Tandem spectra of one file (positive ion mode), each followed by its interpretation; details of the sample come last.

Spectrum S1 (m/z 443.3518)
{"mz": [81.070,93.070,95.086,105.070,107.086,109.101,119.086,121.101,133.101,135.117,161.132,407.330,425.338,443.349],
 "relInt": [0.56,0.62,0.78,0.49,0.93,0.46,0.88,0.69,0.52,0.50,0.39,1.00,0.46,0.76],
 "annotation": ["C6H9+","C7H9+","C7H11+","C8H9+","C8H11+","C8H13+","C9H11+","C9H13+","C10H13+","C10H15+","C12H17+","C29H43O+ (2 H2O lost)","","C29H47O3+ precursor"]}
Interpretation: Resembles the [M+H-2H2O]+ spectrum of Protopanaxatriol (CC(C)=CCCC(C)(O)C1CCC2(C)C1C(O)CC1C3(C)CCC(O)C(C)(C)C3C(O)CC12C, m/z 441.3727); the precursor differs by +O -CH2. That gives C29H47O3+. The link is tentative. Collision energy 27.5.

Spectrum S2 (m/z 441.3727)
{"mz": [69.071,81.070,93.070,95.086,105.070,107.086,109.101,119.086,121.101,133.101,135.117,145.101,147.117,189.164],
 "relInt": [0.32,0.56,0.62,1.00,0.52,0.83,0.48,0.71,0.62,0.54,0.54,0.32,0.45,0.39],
 "annotation": ["C5H9+","C6H9+","C7H9+","C7H11+","C8H9+","C8H11+","C8H13+","C9H11+","C9H13+","C10H13+","C10H15+","C11H13+","C11H15+","C14H21+"]}
Interpretation: Composition C30H49O2+; not identified further. Class: Prenol lipids. Collision energy 27.5.
Structure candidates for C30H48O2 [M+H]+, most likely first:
- allobetulone, CC1(C)CCC23CCC4(C)C(CCC5C6(C)CCC(=O)C(C)(C)C6CCC54C)C2C1OC3: 8%
- Betulinaldehyde, C=C(C)C1CCC2(C=O)CCC3(C)C(CCC4C5(C)CCC(O)C(C)(C)C5CCC43C)C12: 4%
- CC1(C)CCC23CCC4(C)C(CCC5C6(C)C(=O)CCC(C)(C)C6CCC54C)C2C1OC3: 4%
- C=C(C=O)C1CCC2(C)CCC3(C)C(CCC4C5(C)CCC(O)C(C)(C)C5CCC43C)C12: 3%
- not listed: 81%

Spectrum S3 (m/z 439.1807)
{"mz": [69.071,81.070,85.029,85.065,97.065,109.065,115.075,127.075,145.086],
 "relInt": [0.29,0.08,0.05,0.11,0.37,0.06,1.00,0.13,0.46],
 "annotation": ["C5H9+","C6H9+","C4H5O2+","C5H9O+","C6H9O+","C7H9O+","C6H11O2+","C7H11O2+","C7H13O3+"]}
Interpretation: Ion formula probably C18H31O12+. Collision energy 27.5.

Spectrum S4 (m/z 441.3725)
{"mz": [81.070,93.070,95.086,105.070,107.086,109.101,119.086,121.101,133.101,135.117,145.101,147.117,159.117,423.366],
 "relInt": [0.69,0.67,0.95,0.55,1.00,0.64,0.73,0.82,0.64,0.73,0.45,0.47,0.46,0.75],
 "annotation": ["C6H9+","C7H9+","C7H11+","C8H9+","C8H11+","C8H13+","C9H11+","C9H13+","C10H13+","C10H15+","C11H13+","C11H15+","C12H15+",""]}
Interpretation: Ion C30H49O2+, likely [M+H]+ of C30H48O2; structure open. Class: Prenol lipids. Collision energy 27.5.
Structure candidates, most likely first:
- Soyaspongenol C, CC1(C)C=CC2(C)CCC3(C)C(=CCC4C5(C)CCC(O)C(C)(CO)C5CCC43C)C2C1 as [M+H]+: 28%
- soyasapogenol B, CC1(C)CC(O)C2(C)CCC3(C)C(=CCC4C5(C)CCC(O)C(C)(CO)C5CCC43C)C2C1 as [M+H-H2O]+: 8%
- CC1C(=O)CCC2C1(C)CCC1C2(C)CCC2(C)C3CC(C)(CO)CCC3(CO)CCC12C as [M+H-H2O]+: 3%
- not listed: 61%

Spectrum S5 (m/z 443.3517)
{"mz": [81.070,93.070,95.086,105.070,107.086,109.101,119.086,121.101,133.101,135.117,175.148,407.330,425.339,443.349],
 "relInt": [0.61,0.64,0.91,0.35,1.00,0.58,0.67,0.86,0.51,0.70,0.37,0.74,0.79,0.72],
 "annotation": ["C6H9+","C7H9+","C7H11+","C8H9+","C8H11+","C8H13+","C9H11+","C9H13+","C10H13+","C10H15+","C13H19+","","","C29H47O3+ precursor"]}
Interpretation: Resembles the [M+H-2H2O]+ spectrum of Protopanaxatriol (CC(C)=CCCC(C)(O)C1CCC2(C)C1C(O)CC1C3(C)CCC(O)C(C)(C)C3C(O)CC12C, m/z 441.3727); the precursor differs by +O -CH2. Ion formula C29H47O3+. Treat the relationship as a lead only. Collision energy 27.5.

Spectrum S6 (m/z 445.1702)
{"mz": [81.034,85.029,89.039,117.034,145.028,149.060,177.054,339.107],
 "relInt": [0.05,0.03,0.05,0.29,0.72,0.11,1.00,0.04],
 "annotation": ["C5H5O+","","C7H5+","C8H5O+","C9H5O2+","C9H9O2+","C10H9O3+","C16H19O8+ (C4H10O3 lost)"]}
Interpretation: Ion C20H29O11+, likely [M+H]+ of C20H28O11; structure open. Class: Fatty Acyls. Collision energy 27.5.
Structure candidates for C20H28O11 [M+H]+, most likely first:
- COc1cc(C=CC(=O)OCC2OC(OCC(O)C(C)O)C(O)C(O)C2O)ccc1O (in silico): 18%
- COc1cc(C=CC(=O)OCC2OC(OC(C)C(O)CO)C(O)C(O)C2O)ccc1O (in silico): 3%
- not listed: 79%

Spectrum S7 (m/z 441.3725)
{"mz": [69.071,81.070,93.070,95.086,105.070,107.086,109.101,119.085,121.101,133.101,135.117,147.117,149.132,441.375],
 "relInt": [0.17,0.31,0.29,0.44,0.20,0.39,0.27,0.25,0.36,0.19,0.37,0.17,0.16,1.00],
 "annotation": ["C5H9+","C6H9+","C7H9+","C7H11+","C8H9+","C8H11+","C8H13+","C9H11+","C9H13+","C10H13+","C10H15+","C11H15+","C11H17+","C30H49O2+ precursor"]}
Interpretation: Composition C30H49O2+; not identified further. Class: Prenol lipids. Collision energy 27.5.
Structure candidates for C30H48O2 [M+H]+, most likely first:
- allobetulone, CC1(C)CCC23CCC4(C)C(CCC5C6(C)CCC(=O)C(C)(C)C6CCC54C)C2C1OC3: 8%
- Betulinaldehyde, C=C(C)C1CCC2(C=O)CCC3(C)C(CCC4C5(C)CCC(O)C(C)(C)C5CCC43C)C12: 4%
- CC1(C)CCC23CCC4(C)C(CCC5C6(C)C(=O)CCC(C)(C)C6CCC54C)C2C1OC3: 4%
- C=C(C=O)C1CCC2(C)CCC3(C)C(CCC4C5(C)CCC(O)C(C)(C)C5CCC43C)C12: 3%
- not listed: 81%

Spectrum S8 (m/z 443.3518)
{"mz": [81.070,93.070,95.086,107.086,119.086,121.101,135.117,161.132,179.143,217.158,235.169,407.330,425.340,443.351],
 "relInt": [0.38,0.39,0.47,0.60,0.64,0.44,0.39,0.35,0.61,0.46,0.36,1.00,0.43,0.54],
 "annotation": ["C6H9+","C7H9+","C7H11+","C8H11+","C9H11+","C9H13+","C10H15+","C12H17+","C12H19O+","C15H21O+","","C29H43O+ (2 H2O lost)","","C29H47O3+ precursor"]}
Interpretation: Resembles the [M+H-2H2O]+ spectrum of Protopanaxatriol (CC(C)=CCCC(C)(O)C1CCC2(C)C1C(O)CC1C3(C)CCC(O)C(C)(C)C3C(O)CC12C, m/z 441.3727); the precursor differs by +O -CH2. Ion formula C29H47O3+. The scaffold is a hypothesis. Collision energy 27.5.

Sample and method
Source given for the study: Crataegus pinnatifida
MS platform: Q Exactive
Title: Reference metabolome of Crataegus pinnatifida, several tissues, redundant spectra removed
